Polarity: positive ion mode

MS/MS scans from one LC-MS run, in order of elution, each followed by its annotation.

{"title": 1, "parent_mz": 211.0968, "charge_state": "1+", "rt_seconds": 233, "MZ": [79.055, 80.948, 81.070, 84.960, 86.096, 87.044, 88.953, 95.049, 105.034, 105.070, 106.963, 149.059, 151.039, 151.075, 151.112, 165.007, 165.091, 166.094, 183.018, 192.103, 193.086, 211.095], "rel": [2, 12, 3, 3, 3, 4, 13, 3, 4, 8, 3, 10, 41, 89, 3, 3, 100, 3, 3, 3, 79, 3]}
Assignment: C11H15O4+; most likely C11H14O4 as [M+H]+. No structure assigned. Class: Phenylpropanoic acids. (p = 0.99).
Possible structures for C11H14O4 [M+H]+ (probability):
COc1ccc(CCC(=O)O)cc1OC: 30%
3-(3,5-dimethoxyphenyl)propanoic acid, COc1cc(CCC(=O)O)cc(OC)c1: 8%
something else: 62%
Annotated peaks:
m/z 87.044 C4H7O2+
m/z 105.070 C8H9+
m/z 149.059 C9H9O2+ loss of C2H6O2
m/z 151.039 C8H7O3+ loss of C3H8O
m/z 151.075 C9H11O2+ loss of C2H4O2
m/z 165.091 C10H13O2+ loss of CH2O2
m/z 193.086 C11H13O3+ loss of H2O
m/z 211.095 C11H15O4+ precursor

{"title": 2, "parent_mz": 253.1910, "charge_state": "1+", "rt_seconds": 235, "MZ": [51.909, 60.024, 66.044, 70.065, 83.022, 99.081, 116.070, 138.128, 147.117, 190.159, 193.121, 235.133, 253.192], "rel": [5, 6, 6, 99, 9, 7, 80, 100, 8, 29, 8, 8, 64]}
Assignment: Ion formula probably C14H25N2O2+. Class: Carboxylic acids and derivatives. (p = 0.74).
Annotated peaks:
m/z 70.065 C4H8N+
m/z 99.081 C6H11O+
m/z 116.070 C5H10NO2+
m/z 138.128 C9H16N+
m/z 147.117 C11H15+
m/z 190.159 C13H20N+ loss of CH5NO2
m/z 253.192 C14H25N2O2+ precursor

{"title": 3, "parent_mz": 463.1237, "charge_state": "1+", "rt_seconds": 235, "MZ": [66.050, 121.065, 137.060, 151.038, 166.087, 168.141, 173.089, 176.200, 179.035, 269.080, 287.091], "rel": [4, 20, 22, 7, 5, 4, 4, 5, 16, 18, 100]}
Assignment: Composition C22H23O11+; not identified further. Class: Isoflavonoids. (p = 0.99).
Annotated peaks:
m/z 121.065 C8H9O+
m/z 137.060 C8H9O2+
m/z 151.038 C8H7O3+
m/z 179.035 C9H7O4+
m/z 269.080 C16H13O4+
m/z 287.091 C16H15O5+

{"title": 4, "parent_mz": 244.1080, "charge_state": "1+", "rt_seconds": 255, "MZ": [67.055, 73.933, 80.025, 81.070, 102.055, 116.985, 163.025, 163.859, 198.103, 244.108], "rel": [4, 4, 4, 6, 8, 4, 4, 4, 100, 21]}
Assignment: Composition C13H14N3O2+; not identified further. (p = 0.96).
Possible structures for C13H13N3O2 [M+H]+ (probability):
3-phenyl-2-[(pyrimidin-2-yl)amino]propanoic acid, O=C(O)C(Cc1ccccc1)Nc1ncccn1: 25%
2-hydroxy-2-phenyl-N-(pyrazin-2-ylmethyl)acetamide, O=C(NCc1cnccn1)C(O)c1ccccc1: 7%
3-phenyl-2-(pyrazin-2-ylamino)propanoic acid, O=C(O)C(Cc1ccccc1)Nc1cnccn1: 4%
something else: 64%
Annotated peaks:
m/z 67.055 C5H7+
m/z 81.070 C6H9+
m/z 102.055 C4H8NO2+
m/z 198.103 C12H12N3+ loss of CH2O2
m/z 244.108 C13H14N3O2+ precursor

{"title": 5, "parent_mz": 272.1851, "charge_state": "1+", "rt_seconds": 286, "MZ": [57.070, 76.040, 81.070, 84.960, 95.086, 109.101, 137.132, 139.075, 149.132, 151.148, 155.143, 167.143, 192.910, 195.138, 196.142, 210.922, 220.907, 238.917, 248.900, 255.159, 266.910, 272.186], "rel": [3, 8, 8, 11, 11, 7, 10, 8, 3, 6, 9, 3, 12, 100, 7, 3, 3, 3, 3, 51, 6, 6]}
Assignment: Composition C14H26NO4+; not identified further. (p = 1.00).
Annotated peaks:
m/z 81.070 C6H9+
m/z 95.086 C7H11+
m/z 109.101 C8H13+
m/z 137.132 C10H17+
m/z 139.075 C8H11O2+
m/z 151.148 C11H19+
m/z 155.143 C10H19O+
m/z 195.138 C12H19O2+ loss of C2H7NO2
m/z 255.159 C14H23O4+ loss of NH3
m/z 272.186 C14H26NO4+ precursor

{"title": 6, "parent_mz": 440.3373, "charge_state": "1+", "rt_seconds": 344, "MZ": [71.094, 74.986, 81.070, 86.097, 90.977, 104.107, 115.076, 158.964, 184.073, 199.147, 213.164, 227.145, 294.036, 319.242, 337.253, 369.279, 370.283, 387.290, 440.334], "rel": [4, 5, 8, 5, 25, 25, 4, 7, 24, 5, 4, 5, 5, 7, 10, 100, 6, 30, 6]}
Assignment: Composition C25H46NO5+; not identified further. Class: Steroids and steroid derivatives. (p = 1.00).
Annotated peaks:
m/z 81.070 C6H9+
m/z 115.076 C6H11O2+
m/z 184.073 C9H12O4+•
m/z 213.164 C16H21+
m/z 337.253 C24H33O+
m/z 369.279 C25H37O2+ loss of H9NO3
m/z 387.290 C25H39O3+ loss of 2 H2O + NH3
m/z 440.334 C25H46NO5+ precursor

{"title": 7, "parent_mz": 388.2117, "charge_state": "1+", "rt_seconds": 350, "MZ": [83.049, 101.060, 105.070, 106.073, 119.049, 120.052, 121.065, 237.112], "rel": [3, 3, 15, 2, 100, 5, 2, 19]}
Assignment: Ion formula probably C22H30NO5+. (p = 0.83).
Annotated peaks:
m/z 105.070 C8H9+
m/z 119.049 C8H7O+
m/z 237.112 C13H17O4+

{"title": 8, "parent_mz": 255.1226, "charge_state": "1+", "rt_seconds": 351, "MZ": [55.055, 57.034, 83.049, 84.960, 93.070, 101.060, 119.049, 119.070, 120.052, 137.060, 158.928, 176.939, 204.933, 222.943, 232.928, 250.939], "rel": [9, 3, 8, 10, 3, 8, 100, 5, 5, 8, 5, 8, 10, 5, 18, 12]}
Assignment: C13H19O5+; most likely C13H18O5 as [M+H]+. No structure assigned. Class: Benzene and substituted derivatives. (p = 0.92).
Possible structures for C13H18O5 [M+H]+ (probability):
[3-hydroxy-2,2-bis(hydroxymethyl)propyl] 4-methylbenzoate, Cc1ccc(C(=O)OCC(CO)(CO)CO)cc1: 38%
something else: 62%
Annotated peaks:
m/z 55.055 C4H7+
m/z 83.049 C5H7O+
m/z 101.060 C5H9O2+
m/z 119.049 C8H7O+
m/z 119.070 C5H11O3+
m/z 137.060 C8H9O2+
